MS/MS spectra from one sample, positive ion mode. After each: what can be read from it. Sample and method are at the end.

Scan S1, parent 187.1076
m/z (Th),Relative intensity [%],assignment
187.1075,4.2,C8H15N2O3+ (precursor)
109.0760,2.4,
70.0650,100.0,C4H8N+
Identity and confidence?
Composition C8H15N2O3+; not identified further. Possibly formed in the source. Retention time: 417 s. Energy setting: 50.

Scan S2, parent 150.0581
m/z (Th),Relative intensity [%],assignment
133.0316,22.4,C5H9O2S+ (NH3 lost)
105.0361,2.1,C4H9OS+ (CH3NO lost)
104.0528,38.1,C4H10NS+ (CH2O2 lost)
102.0546,14.5,C4H8NO2+ (CH4S lost)
87.0260,9.3,C4H7S+ (CH5NO2 lost)
84.0444,4.5,C4H6NO+ (CH6OS lost)
74.0601,7.2,C3H8NO+ (C2H4OS lost)
74.0236,6.7,C2H4NO2+ (C3H8S lost)
61.0105,68.0,C2H5S+ (C3H7NO2 lost)
56.0494,100.0,C3H6N+ (C2H6O2S lost)
Annotation?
Level 2: Methionine | C5H11NO2S | [M+H]+ | CSCCC(N)C(=O)O Regioisomers cannot be ruled out by MS2. Compound class: Carboxylic acids and derivatives. Retention time: 416 s. Energy setting: 50.

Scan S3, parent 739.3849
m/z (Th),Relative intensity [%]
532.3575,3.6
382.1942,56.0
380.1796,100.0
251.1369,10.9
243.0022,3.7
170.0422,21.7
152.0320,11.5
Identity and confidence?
No confident match or formula. Retention time: 417 s. Energy setting: 50.

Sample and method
Sample origin: Escherichia coli
MS platform: Thermo Orbitrap Exploris 240
Material: culture supernatant
Treatment: untreated growth control
Strain: clinical isolate
Time: 4 h
Study: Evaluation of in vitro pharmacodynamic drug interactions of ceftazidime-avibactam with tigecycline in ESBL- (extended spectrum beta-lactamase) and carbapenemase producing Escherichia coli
